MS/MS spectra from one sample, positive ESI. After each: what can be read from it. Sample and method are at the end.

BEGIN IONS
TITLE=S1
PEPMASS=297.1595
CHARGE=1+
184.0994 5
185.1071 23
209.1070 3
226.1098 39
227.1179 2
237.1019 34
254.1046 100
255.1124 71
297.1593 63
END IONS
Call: Ion C18H21N2O2+, likely [M+H]+ of C18H20N2O2; structure open. (p = 0.89). RT 204 s.
Peaks:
- 185.1071: C12H13N2+
- 226.1098: C14H14N2O+•
- 237.1019: C15H13N2O+ loss of C3H8O
- 254.1046: C15H14N2O2+•
- 255.1124: C15H15N2O2+ loss of C3H6
- 297.1593: C18H21N2O2+ precursor

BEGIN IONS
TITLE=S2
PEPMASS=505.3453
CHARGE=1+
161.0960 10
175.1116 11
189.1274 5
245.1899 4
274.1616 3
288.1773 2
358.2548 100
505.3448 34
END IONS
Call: No confident match or formula. RT 193 s.

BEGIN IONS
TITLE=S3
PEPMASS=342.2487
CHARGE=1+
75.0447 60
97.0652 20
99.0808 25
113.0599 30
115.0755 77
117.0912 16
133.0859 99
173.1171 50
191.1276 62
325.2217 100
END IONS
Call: Ion C15H36NO7+, likely [M+NH4]+ of C15H32O7; structure open. (p = 0.99). RT 209 s.
Peaks:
- 75.0447: C3H7O2+
- 97.0652: C6H9O+
- 99.0808: C6H11O+
- 113.0599: C6H9O2+
- 115.0755: C6H11O2+
- 117.0912: C6H13O2+
- 133.0859: C6H13O3+
- 173.1171: C9H17O3+
- 325.2217: C15H33O7+ loss of NH3
Possible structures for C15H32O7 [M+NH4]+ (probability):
- CC(O)COCC(COCC(C)OCC(C)O)OCC(C)O: 0.12
- something else: 0.88

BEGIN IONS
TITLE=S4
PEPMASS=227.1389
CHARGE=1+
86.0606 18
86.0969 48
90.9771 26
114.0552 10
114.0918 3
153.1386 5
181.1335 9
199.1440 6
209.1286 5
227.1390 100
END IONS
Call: Ion C11H19N2O3+, likely [M+H]+ of C11H18N2O3; structure open. (p = 0.92). RT 192 s.
Peaks:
- 86.0606: C4H8NO+
- 86.0969: C5H12N+
- 114.0552: C5H8NO2+
- 114.0918: C6H12NO+
- 153.1386: C9H17N2+ loss of C2H2O3
- 181.1335: C10H17N2O+ loss of CH2O2
- 199.1440: C10H19N2O2+ loss of CO
- 209.1286: C11H17N2O2+ loss of H2O
- 227.1390: C11H19N2O3+ precursor
Possible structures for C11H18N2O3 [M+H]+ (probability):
- cyclo(L-Leu-L-4-Hyp), CC(C)CC1NC(=O)C2CC(O)CN2C1=O: 0.09
- CCC(C)C1NC(=O)C2CC(O)CN2C1=O: 0.08
- CC(C)CC1NC(=O)C2C(O)CCN2C1=O: 0.07
- CC(C)CC1N=C(O)C2CCC(O)N2C1=O: 0.03
- something else: 0.73

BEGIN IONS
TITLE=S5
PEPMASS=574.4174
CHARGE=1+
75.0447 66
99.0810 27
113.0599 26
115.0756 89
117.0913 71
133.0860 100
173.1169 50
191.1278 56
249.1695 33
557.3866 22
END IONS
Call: Ion C27H60NO11+, likely [M+NH4]+ of C27H56O11; structure open. (p = 0.93). RT 192 s.
Peaks:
- 75.0447: C3H7O2+
- 99.0810: C6H11O+
- 113.0599: C6H9O2+
- 115.0756: C6H11O2+
- 117.0913: C6H13O2+
- 133.0860: C6H13O3+
- 173.1169: C9H17O3+
- 191.1278: C9H19O4+
- 249.1695: C12H25O5+

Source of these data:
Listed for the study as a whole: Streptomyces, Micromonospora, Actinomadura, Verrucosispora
Instrument: Q Exactive
Study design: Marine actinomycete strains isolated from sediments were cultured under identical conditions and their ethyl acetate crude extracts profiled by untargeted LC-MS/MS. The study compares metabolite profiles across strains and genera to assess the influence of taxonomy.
Sample: medium: medium A1; material: bacterial culture crude extract; method: Q Exactive, C18, positive mode; strain: PTE-011; time: 7 days; extract: ethyl acetate
Title: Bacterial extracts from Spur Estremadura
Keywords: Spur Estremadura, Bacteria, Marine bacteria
